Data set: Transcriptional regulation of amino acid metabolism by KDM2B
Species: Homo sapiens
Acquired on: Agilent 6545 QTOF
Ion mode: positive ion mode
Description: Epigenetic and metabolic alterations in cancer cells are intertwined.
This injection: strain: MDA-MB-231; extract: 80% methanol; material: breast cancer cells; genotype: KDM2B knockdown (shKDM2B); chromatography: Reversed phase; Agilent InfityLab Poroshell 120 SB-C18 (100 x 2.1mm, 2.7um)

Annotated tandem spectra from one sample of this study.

{"id": 1, "collisionEnergy": 30, "precursorMz": 274.2369, "rtSeconds": 920, "chargeState": "1+", "msms": [[257.212,100,"C15H29O3+"],[109.101,89,"C8H13+"],[95.086,66,"C7H11+"],[97.102,61,"C7H13+"],[83.086,48,"C6H11+"],[211.206,45,"C14H27O+"],[57.071,45,"C4H9+"],[71.086,45,"C5H11+"],[203.180,35,"C15H23+"],[193.195,35,"C14H25+"],[123.117,32,"C9H15+"],[81.071,30,"C6H9+"],[121.101,29,"C9H13+"],[69.071,28,"C5H9+"],[111.118,27,"C8H15+"],[85.065,26,"C5H9O+"],[137.133,25,"C10H17+"],[163.149,23,"C12H19+"]]}
Assignment: Ion formula C15H32NO3+; adduct and structure open.

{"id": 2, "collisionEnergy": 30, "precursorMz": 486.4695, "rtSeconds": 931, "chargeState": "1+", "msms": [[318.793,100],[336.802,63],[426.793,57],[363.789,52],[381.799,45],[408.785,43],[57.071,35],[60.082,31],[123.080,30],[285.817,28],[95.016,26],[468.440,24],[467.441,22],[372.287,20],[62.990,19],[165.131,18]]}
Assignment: Unassigned.

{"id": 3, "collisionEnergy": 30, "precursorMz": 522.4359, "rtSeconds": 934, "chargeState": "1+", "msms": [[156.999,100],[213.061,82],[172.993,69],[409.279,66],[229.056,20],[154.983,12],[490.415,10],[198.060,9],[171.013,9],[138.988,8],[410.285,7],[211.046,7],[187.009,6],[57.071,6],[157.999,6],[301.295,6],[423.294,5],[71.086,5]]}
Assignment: Unassigned.

{"id": 4, "collisionEnergy": 30, "precursorMz": 247.1684, "rtSeconds": 935, "chargeState": "1+", "msms": [[219.175,100,"C15H23O+"],[247.168,34,"C16H23O2+ precursor"],[57.071,7,"C4H9+"],[220.178,6],[163.112,3]]}
Assignment: Ion formula C16H23O2+; adduct and structure open.
Structure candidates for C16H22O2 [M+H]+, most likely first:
CC(C)(C)c1cc(C=O)c(C(C)(C)C)cc1C=O (in silico): 11%
none of these: 89%

{"id": 5, "collisionEnergy": 30, "precursorMz": 338.2315, "rtSeconds": 936, "chargeState": "1+", "msms": [[83.086,100,"C6H11+"],[57.071,93,"C4H9+"],[71.086,89,"C5H11+"],[97.102,78,"C7H13+"],[95.086,74,"C7H11+"],[69.071,71,"C5H9+"],[324.893,63],[109.101,60,"C8H13+"],[111.117,59,"C8H15+"],[85.102,52,"C6H13+"],[81.071,51,"C6H9+"],[121.101,49,"C9H13+"],[323.896,46],[135.117,40,"C10H15+"],[303.304,38],[123.117,38,"C9H15+"],[219.175,36,"C15H23O+"],[75.027,34]]}
Assignment: Ion formula C19H32NO4+; adduct and structure open.

{"id": 6, "collisionEnergy": 30, "precursorMz": 200.2002, "rtSeconds": 941, "chargeState": "1+", "msms": [[200.201,100,"C12H26NO+ precursor"],[74.097,7,"C4H12N+"],[88.076,6,"C4H10NO+"],[69.071,5,"C5H9+"],[73.040,4],[182.190,4],[111.117,4,"C8H15+"],[102.092,3,"C5H12NO+"],[108.960,3],[100.076,3,"C5H10NO+"],[81.071,2,"C6H9+"],[154.965,2],[83.086,2,"C6H11+"],[57.071,2,"C4H9+"],[95.086,2,"C7H11+"],[71.050,1,"C4H7O+"],[145.967,1],[85.065,1,"C5H9O+"]]}
Assignment: Ion formula C12H26NO+; adduct and structure open.

{"id": 7, "collisionEnergy": 30, "precursorMz": 261.1840, "rtSeconds": 945, "chargeState": "1+", "msms": [[261.186,100,"C17H25O2+ precursor"],[205.123,90,"C13H17O2+"],[57.071,21,"C4H9+"],[149.060,20,"C9H9O2+"],[131.049,13,"C9H7O+"],[187.110,10],[179.118,6],[95.086,4,"C7H11+"],[109.101,4,"C8H13+"],[243.210,4],[83.086,4,"C6H11+"],[69.071,4,"C5H9+"],[206.127,4],[97.065,3],[58.066,3],[141.091,2],[165.091,2],[123.080,2]]}
Assignment: C17H25O2+; most likely C17H24O2 as [M+H]+. No structure assigned.

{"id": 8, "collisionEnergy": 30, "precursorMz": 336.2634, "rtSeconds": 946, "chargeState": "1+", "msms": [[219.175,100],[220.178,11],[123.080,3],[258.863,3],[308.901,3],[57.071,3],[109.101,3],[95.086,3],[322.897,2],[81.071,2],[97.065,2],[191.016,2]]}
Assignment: No annotation.
